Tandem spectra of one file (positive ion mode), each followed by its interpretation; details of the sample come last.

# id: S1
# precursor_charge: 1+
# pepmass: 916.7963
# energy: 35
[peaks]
93.0698, Intensität 0.105
95.0855, Intensität 0.150
107.0854, Intensität 0.083
109.1011, Intensität 0.097
121.1011, Intensität 0.132
135.1169, Intensität 0.123
149.1325, Intensität 0.095 (C11H17+)
163.1482, Intensität 0.058 (C12H19+)
243.2110, Intensität 0.134 (C18H27+)
261.2217, Intensität 0.355 (C18H29O+)
317.2481, Intensität 0.107
339.2904, Intensität 0.158 (C21H39O3+)
525.4688, Intensität 0.062
599.5047, Intensität 1.000 (C39H67O4+)
601.5207, Intensität 0.226 (C39H69O4+)
603.5360, Intensität 0.435
863.7497, Intensität 0.111 (C57H99O5+ (2 H2O + NH3 lost))
881.7606, Intensität 0.585 (C57H101O6+ (H2O + NH3 lost))
[M+NH4]+ of C57H102O7. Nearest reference: TG 54:4;O; the fit is partial. Sum composition; the individual chains are not resolved. Elutes at 632 s.

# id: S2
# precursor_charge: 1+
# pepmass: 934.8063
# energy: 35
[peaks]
95.0854, Intensität 0.197 (C7H11+)
97.1010, Intensität 0.064 (C7H13+)
107.0854, Intensität 0.064 (C8H11+)
109.1010, Intensität 0.127 (C8H13+)
121.1010, Intensität 0.131
135.1166, Intensität 0.101
149.1324, Intensität 0.052 (C11H17+)
263.2373, Intensität 0.052 (C18H31O+)
265.2527, Intensität 0.139 (C18H33O+)
279.2320, Intensität 0.054 (C18H31O2+)
339.2901, Intensität 0.141 (C21H39O3+)
507.4053, Intensität 0.049 (C31H55O5+)
601.5196, Intensität 1.000 (C39H69O4+)
603.5353, Intensität 0.812 (C39H71O4+)
605.5471, Intensität 0.057
615.4975, Intensität 0.050
617.5142, Intensität 0.634 (C39H69O5+)
883.7731, Intensität 0.177
C57H108NO8+; most likely C57H104O8 as [M+NH4]+. No structure assigned. Class: Glycerolipids. Elutes at 639 s.

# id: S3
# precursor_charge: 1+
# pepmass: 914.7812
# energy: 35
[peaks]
93.0698, Intensität 0.036
95.0854, Intensität 0.058 (C7H11+)
121.1012, Intensität 0.032
135.1168, Intensität 0.043
161.1326, Intensität 0.032
179.1431, Intensität 0.056 (C12H19O+)
277.2165, Intensität 0.208 (C18H29O2+)
279.2321, Intensität 0.032
295.2273, Intensität 0.031
339.2903, Intensität 0.044 (C21H39O3+)
351.2538, Intensität 0.063 (C21H35O4+)
577.5205, Intensität 0.029
601.5194, Intensität 0.122 (C39H69O4+)
603.5355, Intensität 0.186 (C39H71O4+)
615.4990, Intensität 1.000 (C39H67O5+)
617.5150, Intensität 0.189 (C39H69O5+)
798.6302, Intensität 0.104
896.7391, Intensität 0.043
Best ion formula, uncertain: C57H104NO7+. Elutes at 637 s.

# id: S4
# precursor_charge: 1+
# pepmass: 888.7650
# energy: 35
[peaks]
93.0700, Intensität 0.042 (C7H9+)
95.0856, Intensität 0.080 (C7H11+)
109.1013, Intensität 0.054 (C8H13+)
121.1013, Intensität 0.051
135.1170, Intensität 0.080
179.1434, Intensität 0.052 (C12H19O+)
183.1380, Intensität 0.053 (C11H19O2+)
251.2372, Intensität 0.050 (C17H31O+)
277.2165, Intensität 0.215 (C18H29O2+)
279.2325, Intensität 0.068 (C18H31O2+)
351.2537, Intensität 0.052 (C21H35O4+)
575.5039, Intensität 0.285 (C37H67O4+)
577.5197, Intensität 0.149 (C37H69O4+)
589.4829, Intensität 1.000 (C37H65O5+)
591.4987, Intensität 0.101 (C37H67O5+)
603.5353, Intensität 0.106 (C39H71O4+)
615.4987, Intensität 0.634 (C39H67O5+)
617.5142, Intensität 0.279 (C39H69O5+)
C55H102NO7+; most likely C55H98O7 as [M+NH4]+. No structure assigned. Class: Glycerolipids. Elutes at 636 s.

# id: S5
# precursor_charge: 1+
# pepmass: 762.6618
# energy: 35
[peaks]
95.0854, Intensität 0.341 (C7H11+)
109.1011, Intensität 0.367 (C8H13+)
463.3791, Intensität 0.467 (C29H51O4+)
464.3828, Intensität 0.899
465.3567, Intensität 0.374 (C28H49O5+)
465.3893, Intensität 0.981
466.3983, Intensität 0.978
467.4016, Intensität 1.000
492.4148, Intensität 0.369
493.4186, Intensität 0.375
520.4435, Intensität 0.309
521.4487, Intensität 0.423
548.4760, Intensität 0.291
549.4794, Intensität 0.427
575.5018, Intensität 0.473 (C37H67O4+)
577.5119, Intensität 0.234
602.5236, Intensität 0.424
603.5280, Intensität 0.909
Lipid: TG 44:3 (C47H84O6, [M+NH4]+). Elutes at 634 s.

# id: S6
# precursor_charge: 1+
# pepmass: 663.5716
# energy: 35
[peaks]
81.0697, Intensität 0.132 (C6H9+)
95.0853, Intensität 0.111 (C7H11+)
109.1010, Intensität 0.122 (C8H13+)
135.1167, Intensität 0.118
147.1167, Intensität 0.210 (C11H15+)
149.1324, Intensität 0.072 (C11H17+)
161.1324, Intensität 0.209 (C12H17+)
175.1481, Intensität 0.071 (C13H19+)
215.1792, Intensität 0.073 (C16H23+)
277.2162, Intensität 0.255 (C18H29O2+)
295.2268, Intensität 0.183 (C18H31O3+)
327.0783, Intensität 0.202
369.3526, Intensität 1.000 (C27H45+)
383.1418, Intensität 0.256
439.2041, Intensität 0.300
495.2668, Intensität 0.519
551.3292, Intensität 0.292
607.3918, Intensität 0.331
C45H75O3+; most likely C45H74O3 as [M+H]+. No structure assigned. Class: Steroids and steroid derivatives. Elutes at 636 s.

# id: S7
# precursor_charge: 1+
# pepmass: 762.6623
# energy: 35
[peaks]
89.0597, Intensität 0.061
95.0855, Intensität 0.205 (C7H11+)
97.1012, Intensität 0.085 (C7H13+)
107.0855, Intensität 0.060 (C8H11+)
109.1012, Intensität 0.141 (C8H13+)
121.1012, Intensität 0.106
123.1170, Intensität 0.069 (C9H15+)
135.1168, Intensität 0.102
237.2218, Intensität 0.071 (C16H29O+)
263.2372, Intensität 0.063 (C18H31O+)
463.3793, Intensität 0.287 (C29H51O4+)
465.3945, Intensität 1.000 (C29H53O4+)
491.4103, Intensität 0.814 (C31H55O4+)
519.4410, Intensität 0.851 (C33H59O4+)
545.4567, Intensität 0.477 (C35H61O4+)
547.4730, Intensität 0.317 (C35H63O4+)
573.4880, Intensität 0.346 (C37H65O4+)
601.5203, Intensität 0.124 (C39H69O4+)
Lipid: TG 44:3 (C47H84O6, [M+NH4]+). Sum composition; the individual chains are not resolved. Elutes at 631 s.

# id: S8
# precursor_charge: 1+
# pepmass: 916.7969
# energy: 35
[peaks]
93.0698, Intensität 0.099
95.0855, Intensität 0.160
107.0855, Intensität 0.082
121.1012, Intensität 0.135
135.1169, Intensität 0.111
243.2110, Intensität 0.152 (C18H27+)
261.2216, Intensität 0.381 (C18H29O+)
277.2164, Intensität 0.097
339.2903, Intensität 0.152 (C21H39O3+)
577.5192, Intensität 0.080
589.4830, Intensität 0.133 (C37H65O5+)
599.5043, Intensität 1.000 (C39H67O4+)
601.5198, Intensität 0.143 (C39H69O4+)
603.5353, Intensität 0.528
615.4990, Intensität 0.187
617.5093, Intensität 0.112
863.7487, Intensität 0.120 (C57H99O5+ (2 H2O + NH3 lost))
881.7596, Intensität 0.511 (C57H101O6+ (H2O + NH3 lost))
Tentative: TG 54:4;O (C57H102O7, [M+NH4]+). Sum composition; the individual chains are not resolved. Elutes at 638 s.

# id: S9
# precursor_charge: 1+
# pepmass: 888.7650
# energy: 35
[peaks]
93.0699, Intensität 0.041 (C7H9+)
95.0855, Intensität 0.090 (C7H11+)
109.1012, Intensität 0.067 (C8H13+)
121.1013, Intensität 0.049
135.1169, Intensität 0.059
169.1589, Intensität 0.036
183.1382, Intensität 0.094 (C11H19O2+)
251.2373, Intensität 0.059 (C17H31O+)
277.2165, Intensität 0.064 (C18H29O2+)
279.2323, Intensität 0.077 (C18H31O2+)
339.2904, Intensität 0.053 (C21H39O3+)
575.5043, Intensität 0.331 (C37H67O4+)
577.5198, Intensität 0.074 (C37H69O4+)
589.4838, Intensität 1.000 (C37H65O5+)
591.4990, Intensität 0.095 (C37H67O5+)
603.5359, Intensität 0.106 (C39H71O4+)
615.4992, Intensität 0.242 (C39H67O5+)
617.5151, Intensität 0.389 (C39H69O5+)
C55H102NO7+; most likely C55H98O7 as [M+NH4]+. No structure assigned. Elutes at 632 s.

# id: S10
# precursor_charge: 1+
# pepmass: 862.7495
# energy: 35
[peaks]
93.0698, Intensität 0.077 (C7H9+)
95.0854, Intensität 0.172 (C7H11+)
109.1010, Intensität 0.155 (C8H13+)
121.1010, Intensität 0.114
135.1167, Intensität 0.119
153.1272, Intensität 0.084 (C10H17O+)
251.2008, Intensität 0.091 (C16H27O2+)
279.2319, Intensität 0.102 (C18H31O2+)
545.4563, Intensität 0.096 (C35H61O4+)
547.4730, Intensität 0.255 (C35H63O4+)
549.4888, Intensität 0.312 (C35H65O4+)
563.4673, Intensität 0.591 (C35H63O5+)
573.4886, Intensität 0.139 (C37H65O4+)
575.5040, Intensität 0.271 (C37H67O4+)
577.5197, Intensität 0.210 (C37H69O4+)
589.4830, Intensität 1.000 (C37H65O5+)
591.4988, Intensität 0.390 (C37H67O5+)
617.5146, Intensität 0.192 (C39H69O5+)
Best ion formula, uncertain: C53H100NO7+. Elutes at 636 s.

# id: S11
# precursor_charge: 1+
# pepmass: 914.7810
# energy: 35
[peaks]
93.0697, Intensität 0.035
95.0854, Intensität 0.060 (C7H11+)
109.1011, Intensität 0.036
121.1010, Intensität 0.042
135.1167, Intensität 0.037
161.1326, Intensität 0.037
179.1432, Intensität 0.035
183.1378, Intensität 0.054 (C11H19O2+)
251.2370, Intensität 0.037
277.2163, Intensität 0.193 (C18H29O2+)
279.2317, Intensität 0.038
339.2901, Intensität 0.052 (C21H39O3+)
351.2533, Intensität 0.045 (C21H35O4+)
577.5202, Intensität 0.044 (C37H69O4+)
601.5195, Intensität 0.173 (C39H69O4+)
603.5355, Intensität 0.202 (C39H71O4+)
615.4988, Intensität 1.000 (C39H67O5+)
617.5142, Intensität 0.234 (C39H69O5+)
Best ion formula, uncertain: C57H104NO7+. Elutes at 634 s.

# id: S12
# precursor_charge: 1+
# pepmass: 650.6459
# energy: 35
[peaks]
82.0650, Intensität 0.029
252.2687, Intensität 0.083 (C17H34N+)
264.2686, Intensität 1.000 (C18H34N+)
282.2793, Intensität 0.118 (C18H36NO+)
368.3901, Intensität 0.023
614.6236, Intensität 0.062 (C42H80NO+ (2 H2O lost))
632.6343, Intensität 0.262 (C42H82NO2+ (H2O lost))
Level 3: Cer 18:1;O2/24:0 | C42H83NO3 | [M+H]+. Elutes at 633 s.

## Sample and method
Source: Homo sapiens
Acquired on: Obitrap ID-X Tribrid
Clinical group: deceased body donor
Decomposition stage: Fresh
Material: tibial bone
Method: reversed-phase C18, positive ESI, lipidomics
Time: 2-10 days (fresh, pre-placement)
Dataset: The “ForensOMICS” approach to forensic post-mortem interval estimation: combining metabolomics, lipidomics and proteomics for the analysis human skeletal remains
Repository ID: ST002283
